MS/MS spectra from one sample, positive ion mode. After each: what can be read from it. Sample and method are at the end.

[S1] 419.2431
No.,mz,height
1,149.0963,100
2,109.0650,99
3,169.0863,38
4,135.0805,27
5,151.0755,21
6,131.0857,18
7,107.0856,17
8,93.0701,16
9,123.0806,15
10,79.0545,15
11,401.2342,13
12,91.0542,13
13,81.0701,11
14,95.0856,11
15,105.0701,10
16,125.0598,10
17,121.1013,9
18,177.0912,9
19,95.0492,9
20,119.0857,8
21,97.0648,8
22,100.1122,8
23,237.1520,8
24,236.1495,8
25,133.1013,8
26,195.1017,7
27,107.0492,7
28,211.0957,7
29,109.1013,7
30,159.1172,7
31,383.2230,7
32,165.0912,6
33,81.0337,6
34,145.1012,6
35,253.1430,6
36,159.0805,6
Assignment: The ion is C24H35O6+. tR 8.9 min.
Peak assignments: m/z 383.2230 C24H31O4+ (loss of 2 H2O); m/z 253.1430 C14H21O4+; m/z 195.1017 C11H15O3+; m/z 177.0912 C11H13O2+; m/z 169.0863 C9H13O3+; m/z 165.0912 C10H13O2+; m/z 159.1172 C12H15+; m/z 159.0805 C11H11O+; m/z 151.0755 C9H11O2+; m/z 149.0963 C10H13O+; m/z 145.1012 C11H13+; m/z 135.0805 C9H11O+; m/z 133.1013 C10H13+; m/z 131.0857 C10H11+; m/z 125.0598 C7H9O2+; m/z 123.0806 C8H11O+; m/z 121.1013 C9H13+; m/z 119.0857 C9H11+; m/z 109.1013 C8H13+; m/z 109.0650 C7H9O+; m/z 107.0856 C8H11+; m/z 107.0492 C7H7O+; m/z 105.0701 C8H9+; m/z 97.0648 C6H9O+; m/z 95.0856 C7H11+; m/z 95.0492 C6H7O+; m/z 93.0701 C7H9+; m/z 91.0542 C7H7+; m/z 81.0701 C6H9+; m/z 81.0337 C5H5O+; m/z 79.0545 C6H7+

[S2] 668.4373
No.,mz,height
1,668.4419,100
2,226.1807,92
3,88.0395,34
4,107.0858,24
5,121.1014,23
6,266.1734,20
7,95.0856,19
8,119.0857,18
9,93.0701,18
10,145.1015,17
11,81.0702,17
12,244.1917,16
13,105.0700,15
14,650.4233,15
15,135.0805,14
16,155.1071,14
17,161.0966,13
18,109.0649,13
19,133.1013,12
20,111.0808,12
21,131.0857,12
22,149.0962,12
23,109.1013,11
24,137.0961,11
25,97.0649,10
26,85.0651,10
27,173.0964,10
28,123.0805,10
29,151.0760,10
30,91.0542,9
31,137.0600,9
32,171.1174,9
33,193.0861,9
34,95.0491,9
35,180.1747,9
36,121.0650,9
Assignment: Unassigned. tR 7.2 min.

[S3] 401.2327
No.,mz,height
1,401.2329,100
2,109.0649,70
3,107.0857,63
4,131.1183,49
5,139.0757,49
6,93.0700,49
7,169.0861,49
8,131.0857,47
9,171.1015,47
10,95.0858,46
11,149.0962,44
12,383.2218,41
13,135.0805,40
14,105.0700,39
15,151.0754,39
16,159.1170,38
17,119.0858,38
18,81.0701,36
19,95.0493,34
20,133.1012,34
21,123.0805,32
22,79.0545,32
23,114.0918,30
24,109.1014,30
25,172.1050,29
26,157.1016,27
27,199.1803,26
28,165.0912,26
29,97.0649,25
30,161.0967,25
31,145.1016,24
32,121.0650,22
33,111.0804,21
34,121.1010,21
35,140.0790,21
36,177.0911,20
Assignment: The ion is C24H33O5+. tR 8.9 min.
Peak assignments: m/z 401.2329 precursor; m/z 383.2218 C24H31O4+ (loss of H2O); m/z 177.0911 C11H13O2+; m/z 171.1015 C9H15O3+; m/z 169.0861 C9H13O3+; m/z 165.0912 C10H13O2+; m/z 161.0967 C11H13O+; m/z 159.1170 C12H15+; m/z 157.1016 C12H13+; m/z 151.0754 C9H11O2+; m/z 149.0962 C10H13O+; m/z 145.1016 C11H13+; m/z 139.0757 C8H11O2+; m/z 135.0805 C9H11O+; m/z 133.1012 C10H13+; m/z 131.0857 C10H11+; m/z 123.0805 C8H11O+; m/z 121.1010 C9H13+; m/z 121.0650 C8H9O+; m/z 119.0858 C9H11+; m/z 111.0804 C7H11O+; m/z 109.1014 C8H13+; m/z 109.0649 C7H9O+; m/z 107.0857 C8H11+; m/z 105.0700 C8H9+; m/z 97.0649 C6H9O+; m/z 95.0858 C7H11+; m/z 95.0493 C6H7O+; m/z 93.0700 C7H9+; m/z 81.0701 C6H9+; m/z 79.0545 C6H7+

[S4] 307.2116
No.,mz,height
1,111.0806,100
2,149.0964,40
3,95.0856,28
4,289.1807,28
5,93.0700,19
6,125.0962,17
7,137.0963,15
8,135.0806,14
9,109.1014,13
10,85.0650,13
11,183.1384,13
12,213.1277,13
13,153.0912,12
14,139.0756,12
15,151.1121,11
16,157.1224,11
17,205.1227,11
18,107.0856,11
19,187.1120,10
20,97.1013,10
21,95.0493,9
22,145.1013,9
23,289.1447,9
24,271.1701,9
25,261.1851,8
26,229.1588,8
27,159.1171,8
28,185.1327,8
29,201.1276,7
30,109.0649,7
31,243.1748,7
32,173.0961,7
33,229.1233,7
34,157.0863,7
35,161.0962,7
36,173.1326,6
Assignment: C15H31O6+; most likely C15H30O6 as [M+H]+. No structure assigned. tR 7.5 min.
Peak assignments: m/z 205.1227 C13H17O2+; m/z 173.1326 C13H17+; m/z 161.0962 C11H13O+; m/z 159.1171 C12H15+; m/z 157.1224 C9H17O2+; m/z 157.0863 C8H13O3+; m/z 153.0912 C9H13O2+; m/z 151.1121 C10H15O+; m/z 149.0964 C10H13O+; m/z 145.1013 C11H13+; m/z 139.0756 C8H11O2+; m/z 137.0963 C9H13O+; m/z 135.0806 C9H11O+; m/z 125.0962 C8H13O+; m/z 111.0806 C7H11O+; m/z 109.1014 C8H13+; m/z 109.0649 C7H9O+; m/z 107.0856 C8H11+; m/z 97.1013 C7H13+; m/z 95.0856 C7H11+; m/z 95.0493 C6H7O+; m/z 93.0700 C7H9+; m/z 85.0650 C5H9O+

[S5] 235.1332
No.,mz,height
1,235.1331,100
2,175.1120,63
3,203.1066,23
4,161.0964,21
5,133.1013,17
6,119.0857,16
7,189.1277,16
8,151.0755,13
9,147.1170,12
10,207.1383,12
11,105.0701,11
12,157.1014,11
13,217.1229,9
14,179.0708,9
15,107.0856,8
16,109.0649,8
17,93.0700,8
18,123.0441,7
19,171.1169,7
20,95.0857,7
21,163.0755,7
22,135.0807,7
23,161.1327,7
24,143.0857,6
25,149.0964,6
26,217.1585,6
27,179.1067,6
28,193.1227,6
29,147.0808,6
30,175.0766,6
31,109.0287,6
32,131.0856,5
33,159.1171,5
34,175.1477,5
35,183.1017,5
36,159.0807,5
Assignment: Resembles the [M+H]+ spectrum of Eremofortin B (CC(C)=C1CC2(C)C(=CC1=O)C1OC1C(O)C2C, m/z 249.1485); the precursor differs by -CH2. So [M+H]+ of C14H18O3. The scaffold is a hypothesis. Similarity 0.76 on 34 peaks. tR 8.5 min.
Peak assignments: m/z 235.1331 precursor; m/z 217.1229 C14H17O2+ (loss of H2O); m/z 207.1383 C13H19O2+ (loss of CO); m/z 189.1277 C13H17O+ (loss of CH2O2); m/z 179.1067 C11H15O2+ (loss of C3H4O); m/z 179.0708 C10H11O3+ (loss of C4H8); m/z 175.1120 C12H15O+ (loss of C2H4O2); m/z 171.1169 C13H15+ (loss of CH2O2 + H2O); m/z 163.0755 C10H11O2+ (loss of C4H8O); m/z 161.1327 C12H17+ (loss of C2H2O3); m/z 161.0964 C11H13O+ (loss of C3H6O2); m/z 159.1171 C12H15+ (loss of C2H4O3); m/z 159.0807 C11H11O+ (loss of C3H8O2); m/z 157.1014 C12H13+ (loss of C2H6O3); m/z 151.0755 C9H11O2+ (loss of C5H8O); m/z 149.0964 C10H13O+ (loss of C4H6O2); m/z 147.1170 C11H15+ (loss of C3H4O3); m/z 147.0808 C10H11O+ (loss of C4H8O2); m/z 143.0857 C11H11+ (loss of C3H8O3); m/z 135.0807 C9H11O+; m/z 133.1013 C10H13+; m/z 131.0856 C10H11+; m/z 123.0441 C7H7O2+; m/z 119.0857 C9H11+; m/z 109.0649 C7H9O+; m/z 107.0856 C8H11+; m/z 105.0701 C8H9+; m/z 95.0857 C7H11+; m/z 93.0700 C7H9+

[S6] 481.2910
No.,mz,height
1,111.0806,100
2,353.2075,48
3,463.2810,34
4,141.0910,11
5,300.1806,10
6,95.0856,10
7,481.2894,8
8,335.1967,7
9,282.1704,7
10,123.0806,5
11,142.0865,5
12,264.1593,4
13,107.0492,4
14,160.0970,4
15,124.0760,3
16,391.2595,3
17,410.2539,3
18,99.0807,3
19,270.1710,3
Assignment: The ion is C25H41N2O7+. tR 8.9 min.
Peak assignments: m/z 481.2894 precursor; m/z 463.2810 C25H39N2O6+ (loss of H2O); m/z 353.2075 C18H29N2O5+; m/z 335.1967 C18H27N2O4+; m/z 300.1806 C15H26NO5+; m/z 282.1704 C15H24NO4+; m/z 264.1593 C15H22NO3+; m/z 142.0865 C7H12NO2+; m/z 141.0910 C8H13O2+; m/z 123.0806 C8H11O+; m/z 111.0806 C7H11O+; m/z 107.0492 C7H7O+; m/z 95.0856 C7H11+

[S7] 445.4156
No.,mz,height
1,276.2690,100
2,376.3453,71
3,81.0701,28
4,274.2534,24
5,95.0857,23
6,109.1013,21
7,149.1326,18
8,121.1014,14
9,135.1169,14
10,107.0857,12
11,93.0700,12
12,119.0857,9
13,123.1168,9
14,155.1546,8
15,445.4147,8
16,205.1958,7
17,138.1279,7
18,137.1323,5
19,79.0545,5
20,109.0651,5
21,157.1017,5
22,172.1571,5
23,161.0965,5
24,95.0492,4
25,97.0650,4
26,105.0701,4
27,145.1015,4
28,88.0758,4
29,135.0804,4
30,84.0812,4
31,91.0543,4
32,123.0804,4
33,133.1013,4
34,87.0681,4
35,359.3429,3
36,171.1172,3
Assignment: The ion is C29H53N2O+. tR 8.3 min.
Peak assignments: m/z 445.4147 precursor; m/z 376.3453 C24H44N2O+•; m/z 276.2690 C19H34N+; m/z 274.2534 C19H32N+; m/z 205.1958 C15H25+; m/z 161.0965 C11H13O+; m/z 157.1017 C12H13+; m/z 155.1546 C9H19N2+; m/z 149.1326 C11H17+; m/z 145.1015 C11H13+; m/z 138.1279 C9H16N+; m/z 137.1323 C10H17+; m/z 135.1169 C10H15+; m/z 135.0804 C9H11O+; m/z 123.1168 C9H15+; m/z 121.1014 C9H13+; m/z 119.0857 C9H11+; m/z 109.1013 C8H13+; m/z 109.0651 C7H9O+; m/z 107.0857 C8H11+; m/z 105.0701 C8H9+; m/z 97.0650 C6H9O+; m/z 95.0857 C7H11+; m/z 95.0492 C6H7O+; m/z 93.0700 C7H9+; m/z 91.0543 C7H7+; m/z 88.0758 C4H10NO+; m/z 84.0812 C5H10N+; m/z 81.0701 C6H9+; m/z 79.0545 C6H7+

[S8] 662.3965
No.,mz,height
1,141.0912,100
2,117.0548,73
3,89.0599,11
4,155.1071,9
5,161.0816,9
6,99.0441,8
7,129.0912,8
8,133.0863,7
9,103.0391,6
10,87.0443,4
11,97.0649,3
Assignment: C29H60NO15+; most likely C29H56O15 as [M+NH4]+. No structure assigned. tR 6.8 min.
Peak assignments: m/z 161.0816 C7H13O4+; m/z 155.1071 C9H15O2+; m/z 141.0912 C8H13O2+; m/z 133.0863 C6H13O3+; m/z 129.0912 C7H13O2+; m/z 117.0548 C5H9O3+; m/z 103.0391 C4H7O3+; m/z 99.0441 C5H7O2+; m/z 89.0599 C4H9O2+
Candidates for C29H56O15 [M+NH4]+, with the chance of each: COC(=O)COCCOCCOCCOCCOCCOCCOCCOCCOCCOCCOCC(=O)OC(C)(C)C (18%); CC(C)(C)OC(=O)COCCOCCOCCOCCOCCOCCOCCOCCOCCOCCOCCC(=O)O (4%); C=COCCOCCOCCOCCOCCOCCOCCOCCOCCOCCOCCOCCOCC(=O)OC (4%); something else (74%)

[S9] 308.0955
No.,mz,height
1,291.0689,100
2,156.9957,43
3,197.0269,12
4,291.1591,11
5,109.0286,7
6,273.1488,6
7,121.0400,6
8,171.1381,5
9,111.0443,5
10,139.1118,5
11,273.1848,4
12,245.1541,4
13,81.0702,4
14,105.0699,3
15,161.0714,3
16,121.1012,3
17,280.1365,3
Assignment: The ion is C15H18NO4S+. tR 8.5 min.
Peak assignments: m/z 291.0689 C15H15O4S+ (loss of NH3); m/z 197.0269 C9H9O3S+; m/z 156.9957 C6H5O3S+; m/z 139.1118 C9H15O+; m/z 111.0443 C6H7O2+; m/z 109.0286 C6H5O2+

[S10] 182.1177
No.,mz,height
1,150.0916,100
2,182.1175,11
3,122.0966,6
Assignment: C10H16NO2+; most likely C10H15NO2 as [M+H]+. No structure assigned. Likely class: Pyridines and derivatives. tR 6.9 min.
Peak assignments: m/z 182.1175 precursor; m/z 150.0916 C9H12NO+ (loss of CH4O); m/z 122.0966 C8H12N+ (loss of C2H4O2)

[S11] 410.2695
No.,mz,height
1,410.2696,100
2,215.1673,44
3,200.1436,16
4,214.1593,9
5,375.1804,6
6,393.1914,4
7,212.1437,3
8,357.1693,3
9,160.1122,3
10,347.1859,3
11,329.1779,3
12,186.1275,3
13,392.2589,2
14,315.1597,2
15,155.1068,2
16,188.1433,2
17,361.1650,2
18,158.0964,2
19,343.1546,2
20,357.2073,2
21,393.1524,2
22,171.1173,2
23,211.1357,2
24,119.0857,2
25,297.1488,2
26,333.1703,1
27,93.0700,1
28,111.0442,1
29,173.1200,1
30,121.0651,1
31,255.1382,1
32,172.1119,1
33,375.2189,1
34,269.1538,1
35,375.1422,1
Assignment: C26H36NO3+; most likely C26H35NO3 as [M+H]+. No structure assigned. tR 7.3 min.
Peak assignments: m/z 410.2696 precursor; m/z 392.2589 C26H34NO2+ (loss of H2O); m/z 215.1673 C15H21N+•; m/z 214.1593 C15H20N+; m/z 212.1437 C15H18N+; m/z 200.1436 C14H18N+; m/z 188.1433 C13H18N+; m/z 186.1275 C13H16N+; m/z 160.1122 C11H14N+; m/z 158.0964 C11H12N+; m/z 155.1068 C9H15O2+
Candidates for C26H35NO3 [M+H]+, with the chance of each: COC(=O)C=C1CCC2C3CC=C4C=C(N5CCCC5)CCC4(C)C3C(=O)CC12C (15%); something else (85%)

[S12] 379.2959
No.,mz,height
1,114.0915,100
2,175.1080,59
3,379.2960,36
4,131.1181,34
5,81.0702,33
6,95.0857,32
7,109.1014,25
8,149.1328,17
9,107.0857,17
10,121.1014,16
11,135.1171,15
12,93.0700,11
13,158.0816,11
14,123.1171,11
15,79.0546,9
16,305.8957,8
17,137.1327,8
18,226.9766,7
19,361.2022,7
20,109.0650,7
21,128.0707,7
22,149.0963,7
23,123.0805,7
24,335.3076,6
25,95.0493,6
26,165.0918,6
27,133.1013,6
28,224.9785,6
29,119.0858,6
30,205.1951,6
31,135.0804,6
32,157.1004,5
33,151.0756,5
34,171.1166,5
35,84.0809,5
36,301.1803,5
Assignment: C22H39N2O3+; most likely C22H38N2O3 as [M+H]+. No structure assigned. tR 8.1 min.
Peak assignments: m/z 379.2960 precursor; m/z 205.1951 C15H25+; m/z 175.1080 C7H15N2O3+; m/z 171.1166 C13H15+; m/z 165.0918 C10H13O2+; m/z 158.0816 C7H12NO3+; m/z 157.1004 C12H13+; m/z 151.0756 C9H11O2+; m/z 149.1328 C11H17+; m/z 149.0963 C10H13O+; m/z 137.1327 C10H17+; m/z 135.1171 C10H15+; m/z 135.0804 C9H11O+; m/z 133.1013 C10H13+; m/z 131.1181 C6H15N2O+; m/z 128.0707 C6H10NO2+; m/z 123.1171 C9H15+; m/z 123.0805 C8H11O+; m/z 121.1014 C9H13+; m/z 119.0858 C9H11+; m/z 114.0915 C6H12NO+; m/z 109.1014 C8H13+; m/z 109.0650 C7H9O+; m/z 107.0857 C8H11+; m/z 95.0857 C7H11+; m/z 95.0493 C6H7O+; m/z 93.0700 C7H9+; m/z 84.0809 C5H10N+; m/z 81.0702 C6H9+; m/z 79.0546 C6H7+

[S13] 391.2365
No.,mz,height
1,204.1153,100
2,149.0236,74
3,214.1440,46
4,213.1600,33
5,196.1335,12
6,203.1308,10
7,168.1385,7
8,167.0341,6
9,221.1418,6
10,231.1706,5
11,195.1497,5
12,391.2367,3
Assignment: No confident match or formula. tR 7.7 min.

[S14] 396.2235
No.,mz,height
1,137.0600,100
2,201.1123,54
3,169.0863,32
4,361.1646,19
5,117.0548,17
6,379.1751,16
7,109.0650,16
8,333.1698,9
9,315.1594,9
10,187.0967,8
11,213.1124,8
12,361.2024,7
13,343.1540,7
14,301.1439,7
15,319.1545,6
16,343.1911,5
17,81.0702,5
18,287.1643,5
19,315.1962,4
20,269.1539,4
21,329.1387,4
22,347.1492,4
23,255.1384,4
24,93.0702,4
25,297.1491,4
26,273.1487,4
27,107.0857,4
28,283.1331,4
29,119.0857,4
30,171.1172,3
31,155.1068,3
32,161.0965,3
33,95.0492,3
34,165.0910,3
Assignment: C17H34NO9+; most likely C17H30O9 as [M+NH4]+. No structure assigned. tR 7.1 min.
Peak assignments: m/z 213.1124 C11H17O4+; m/z 201.1123 C10H17O4+; m/z 187.0967 C9H15O4+; m/z 169.0863 C9H13O3+; m/z 137.0600 C8H9O2+; m/z 117.0548 C5H9O3+; m/z 109.0650 C7H9O+; m/z 81.0702 C6H9+

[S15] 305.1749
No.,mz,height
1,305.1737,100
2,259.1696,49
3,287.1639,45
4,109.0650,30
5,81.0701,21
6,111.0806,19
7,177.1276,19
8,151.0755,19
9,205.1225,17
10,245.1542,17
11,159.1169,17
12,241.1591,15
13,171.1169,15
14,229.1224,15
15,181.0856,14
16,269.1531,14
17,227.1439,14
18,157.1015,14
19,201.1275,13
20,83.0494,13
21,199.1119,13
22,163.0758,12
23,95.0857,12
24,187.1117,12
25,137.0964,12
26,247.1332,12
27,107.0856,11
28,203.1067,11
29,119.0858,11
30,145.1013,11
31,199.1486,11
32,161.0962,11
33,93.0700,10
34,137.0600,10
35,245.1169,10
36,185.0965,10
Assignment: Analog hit: Dihydroartemisinin | CC1CCC2C(C)C(O)OC3OC4(C)CCC1C32OO4 | [M+H-2H2O]+ | delta +56.0262 | +C3H4O. That gives C18H25O4+. Treat the relationship as a lead only. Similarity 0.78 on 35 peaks. tR 7.5 min.
Peak assignments: m/z 305.1737 precursor; m/z 287.1639 C18H23O3+ (loss of H2O); m/z 269.1531 C18H21O2+ (loss of 2 H2O); m/z 259.1696 C17H23O2+ (loss of CH2O2); m/z 247.1332 C15H19O3+ (loss of C3H6O); m/z 245.1542 C16H21O2+ (loss of C2H4O2); m/z 241.1591 C17H21O+ (loss of CH2O2 + H2O); m/z 229.1224 C15H17O2+ (loss of C3H8O2); m/z 227.1439 C16H19O+ (loss of C2H6O3); m/z 205.1225 C13H17O2+; m/z 203.1067 C13H15O2+; m/z 201.1275 C14H17O+; m/z 199.1119 C14H15O+; m/z 187.1117 C13H15O+; m/z 181.0856 C10H13O3+; m/z 177.1276 C12H17O+; m/z 171.1169 C13H15+; m/z 161.0962 C11H13O+; m/z 157.1015 C12H13+; m/z 151.0755 C9H11O2+; m/z 145.1013 C11H13+; m/z 137.0964 C9H13O+; m/z 137.0600 C8H9O2+; m/z 119.0858 C9H11+; m/z 111.0806 C7H11O+; m/z 109.0650 C7H9O+; m/z 107.0856 C8H11+; m/z 95.0857 C7H11+; m/z 93.0700 C7H9+; m/z 83.0494 C5H7O+; m/z 81.0701 C6H9+

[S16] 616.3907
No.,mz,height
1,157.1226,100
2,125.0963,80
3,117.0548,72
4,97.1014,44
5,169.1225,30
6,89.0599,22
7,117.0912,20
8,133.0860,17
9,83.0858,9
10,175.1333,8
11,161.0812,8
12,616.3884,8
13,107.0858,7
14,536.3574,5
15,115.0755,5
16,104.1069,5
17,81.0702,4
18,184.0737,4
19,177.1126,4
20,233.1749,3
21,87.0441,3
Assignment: C28H58NO13+; most likely C28H54O13 as [M+NH4]+. No structure assigned. tR 9.0 min.
Peak assignments: m/z 616.3884 precursor; m/z 175.1333 C9H19O3+; m/z 169.1225 C10H17O2+; m/z 161.0812 C7H13O4+; m/z 157.1226 C9H17O2+; m/z 133.0860 C6H13O3+; m/z 125.0963 C8H13O+; m/z 117.0912 C6H13O2+; m/z 117.0548 C5H9O3+; m/z 115.0755 C6H11O2+; m/z 107.0858 C8H11+; m/z 97.1014 C7H13+; m/z 89.0599 C4H9O2+; m/z 83.0858 C6H11+; m/z 81.0702 C6H9+

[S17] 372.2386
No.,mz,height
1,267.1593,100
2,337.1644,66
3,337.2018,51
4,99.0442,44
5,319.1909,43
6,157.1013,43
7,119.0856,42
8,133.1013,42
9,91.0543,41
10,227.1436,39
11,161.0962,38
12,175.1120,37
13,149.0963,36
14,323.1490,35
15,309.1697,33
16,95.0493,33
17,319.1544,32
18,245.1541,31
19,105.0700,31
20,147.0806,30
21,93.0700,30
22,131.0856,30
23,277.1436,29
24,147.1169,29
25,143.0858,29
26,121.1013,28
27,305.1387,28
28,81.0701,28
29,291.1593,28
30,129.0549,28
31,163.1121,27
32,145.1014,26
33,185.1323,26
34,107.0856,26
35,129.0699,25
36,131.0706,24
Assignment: C19H34NO6+; most likely C19H30O6 as [M+NH4]+. No structure assigned. tR 7.1 min.
Peak assignments: m/z 337.2018 C19H29O5+ (loss of H2O + NH3); m/z 319.1909 C19H27O4+ (loss of 2 H2O + NH3); m/z 309.1697 C17H25O5+ (loss of C2H9NO); m/z 291.1593 C17H23O4+ (loss of C2H11NO2); m/z 277.1436 C16H21O4+ (loss of C3H13NO2); m/z 267.1593 C15H23O4+; m/z 245.1541 C16H21O2+; m/z 227.1436 C16H19O+; m/z 185.1323 C14H17+; m/z 175.1120 C12H15O+; m/z 163.1121 C11H15O+; m/z 161.0962 C11H13O+; m/z 157.1013 C12H13+; m/z 149.0963 C10H13O+; m/z 147.1169 C11H15+; m/z 147.0806 C10H11O+; m/z 145.1014 C11H13+; m/z 143.0858 C11H11+; m/z 133.1013 C10H13+; m/z 131.0856 C10H11+; m/z 131.0706 C6H11O3+; m/z 129.0699 C10H9+; m/z 129.0549 C6H9O3+; m/z 121.1013 C9H13+; m/z 119.0856 C9H11+; m/z 107.0856 C8H11+; m/z 105.0700 C8H9+; m/z 99.0442 C5H7O2+; m/z 95.0493 C6H7O+; m/z 93.0700 C7H9+; m/z 91.0543 C7H7+; m/z 81.0701 C6H9+

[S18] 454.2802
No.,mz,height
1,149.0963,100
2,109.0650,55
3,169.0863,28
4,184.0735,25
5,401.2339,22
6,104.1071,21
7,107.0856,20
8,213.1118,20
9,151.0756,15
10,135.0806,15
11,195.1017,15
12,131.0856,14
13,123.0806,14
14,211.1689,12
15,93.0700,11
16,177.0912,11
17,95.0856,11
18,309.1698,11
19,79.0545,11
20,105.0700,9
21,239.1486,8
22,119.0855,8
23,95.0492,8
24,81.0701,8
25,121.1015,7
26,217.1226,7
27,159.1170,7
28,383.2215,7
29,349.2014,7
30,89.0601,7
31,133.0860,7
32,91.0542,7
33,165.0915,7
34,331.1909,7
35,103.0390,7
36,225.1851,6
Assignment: The ion is C24H40NO7+. tR 8.9 min.
Peak assignments: m/z 401.2339 C24H33O5+ (loss of 2 H2O + NH3); m/z 383.2215 C24H31O4+ (loss of H9NO3); m/z 349.2014 C20H29O5+; m/z 309.1698 C17H25O5+; m/z 239.1486 C10H23O6+; m/z 225.1851 C14H25O2+; m/z 217.1226 C14H17O2+; m/z 213.1118 C11H17O4+; m/z 211.1689 C13H23O2+; m/z 195.1017 C11H15O3+; m/z 184.0735 C9H12O4+•; m/z 177.0912 C11H13O2+; m/z 169.0863 C9H13O3+; m/z 165.0915 C10H13O2+; m/z 159.1170 C12H15+; m/z 151.0756 C9H11O2+; m/z 149.0963 C10H13O+; m/z 135.0806 C9H11O+; m/z 131.0856 C10H11+; m/z 123.0806 C8H11O+; m/z 121.1015 C9H13+; m/z 119.0855 C9H11+; m/z 109.0650 C7H9O+; m/z 107.0856 C8H11+; m/z 105.0700 C8H9+; m/z 103.0390 C4H7O3+; m/z 95.0856 C7H11+; m/z 95.0492 C6H7O+; m/z 93.0700 C7H9+; m/z 91.0542 C7H7+; m/z 81.0701 C6H9+; m/z 79.0545 C6H7+

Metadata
Source given for the study: Ocean Environmental Samples
Mass spectrometer: Q Exactive
Method: Q Exactive
Data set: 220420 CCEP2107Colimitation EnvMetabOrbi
Keywords: Ocean
MassIVE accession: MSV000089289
